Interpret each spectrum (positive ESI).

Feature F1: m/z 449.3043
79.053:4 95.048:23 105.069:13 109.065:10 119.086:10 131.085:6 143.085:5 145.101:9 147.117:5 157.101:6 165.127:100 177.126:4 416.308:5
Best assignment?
The ion is best explained as C30H41O3+. Elutes at 1108 s.
Peak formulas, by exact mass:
  95.048: C6H7O+
  105.069: C8H9+
  109.065: C7H9O+
  119.086: C9H11+
  131.085: C10H11+
  143.085: C11H11+
  145.101: C11H13+
  147.117: C11H15+
  157.101: C12H13+
  165.127: C11H17O+

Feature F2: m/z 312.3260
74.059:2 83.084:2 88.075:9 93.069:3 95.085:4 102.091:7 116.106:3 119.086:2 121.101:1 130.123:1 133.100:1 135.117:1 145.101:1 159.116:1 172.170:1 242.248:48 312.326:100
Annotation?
The ion is C20H42NO+. Elutes at 1056 s.
Peak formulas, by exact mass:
  74.059: C3H8NO+
  83.084: C6H11+
  88.075: C4H10NO+
  93.069: C7H9+
  95.085: C7H11+
  102.091: C5H12NO+
  116.106: C6H14NO+
  242.248: C15H32NO+ (loss of C5H10)
  312.326: C20H42NO+ precursor

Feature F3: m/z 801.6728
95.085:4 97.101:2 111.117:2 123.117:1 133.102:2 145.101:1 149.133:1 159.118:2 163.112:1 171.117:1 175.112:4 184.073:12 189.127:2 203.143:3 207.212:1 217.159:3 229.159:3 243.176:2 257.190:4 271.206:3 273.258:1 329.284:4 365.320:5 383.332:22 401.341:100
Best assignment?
The ion is C54H89O4+. Class: Steroids and steroid derivatives. Elutes at 1129 s.
Peak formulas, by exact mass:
  175.112: C12H15O+
  184.073: C9H12O4+•
  257.190: C18H25O+
  329.284: C23H37O+
  365.320: C27H41+
  383.332: C27H43O+
  401.341: C27H45O2+

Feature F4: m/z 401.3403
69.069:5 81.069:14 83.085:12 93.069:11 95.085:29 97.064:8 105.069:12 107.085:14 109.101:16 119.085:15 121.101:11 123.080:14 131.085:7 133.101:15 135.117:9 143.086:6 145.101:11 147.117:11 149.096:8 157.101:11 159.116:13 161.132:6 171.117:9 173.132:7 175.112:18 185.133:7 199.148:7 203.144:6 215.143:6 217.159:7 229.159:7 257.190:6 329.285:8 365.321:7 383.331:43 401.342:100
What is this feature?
The ion is C27H45O2+. Class: Steroids and steroid derivatives. Elutes at 1128 s.
Peak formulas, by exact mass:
  69.069: C5H9+
  81.069: C6H9+
  83.085: C6H11+
  93.069: C7H9+
  95.085: C7H11+
  97.064: C6H9O+
  105.069: C8H9+
  107.085: C8H11+
  109.101: C8H13+
  119.085: C9H11+
  121.101: C9H13+
  123.080: C8H11O+
  131.085: C10H11+
  133.101: C10H13+
  135.117: C10H15+
  143.086: C11H11+
  145.101: C11H13+
  147.117: C11H15+
  149.096: C10H13O+
  157.101: C12H13+
  159.116: C12H15+
  161.132: C12H17+
  171.117: C13H15+
  173.132: C13H17+
  175.112: C12H15O+
  199.148: C15H19+
  215.143: C15H19O+
  217.159: C15H21O+
  229.159: C16H21O+
  257.190: C18H25O+
  365.321: C27H41+ (loss of 2 H2O)
  383.331: C27H43O+ (loss of H2O)
  401.342: C27H45O2+ precursor

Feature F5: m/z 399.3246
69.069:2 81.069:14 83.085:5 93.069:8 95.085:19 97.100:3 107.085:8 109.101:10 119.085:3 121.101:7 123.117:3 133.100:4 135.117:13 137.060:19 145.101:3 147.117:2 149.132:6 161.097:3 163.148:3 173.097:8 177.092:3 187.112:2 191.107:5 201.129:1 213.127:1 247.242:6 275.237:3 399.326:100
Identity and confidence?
The ion is C27H43O2+. Class: Steroids and steroid derivatives. Elutes at 1101 s.
Possible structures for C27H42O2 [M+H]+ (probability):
  CC(C)CCCC(C)C1CCC2C3CCC4=CC(=O)C(O)=CC4(C)C3CCC12C (0.13)
  Cholest-4-ene-3,6-dione, (8x,9x,14x)-, CC(C)CCCC(C)C1CCC2C3CC(=O)C4=CC(=O)CCC4(C)C3CCC12C (0.08)
  CC(C)CCCC(C)C1CCC2C3CC=C4C(=O)C(O)=CCC4(C)C3CCC12C (0.08)
  C=C1CC(O)C(=O)CC1=CC=C1CCCC2(C)C1CCC2C(C)CCCC(C)C (0.03)
  something else (0.68)
Peak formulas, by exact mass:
  69.069: C5H9+
  81.069: C6H9+
  83.085: C6H11+
  93.069: C7H9+
  95.085: C7H11+
  97.100: C7H13+
  107.085: C8H11+
  109.101: C8H13+
  119.085: C9H11+
  121.101: C9H13+
  123.117: C9H15+
  133.100: C10H13+
  135.117: C10H15+
  137.060: C8H9O2+
  145.101: C11H13+
  147.117: C11H15+
  149.132: C11H17+
  163.148: C12H19+
  213.127: C15H17O+
  247.242: C18H31+
  275.237: C19H31O+
  399.326: C27H43O2+ precursor

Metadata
Organism or sample type: Acanthophora
MS platform: impact II
Preparation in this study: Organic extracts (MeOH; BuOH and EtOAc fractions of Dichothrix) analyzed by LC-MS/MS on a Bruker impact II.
Project: Sea Urchin Feeding studies
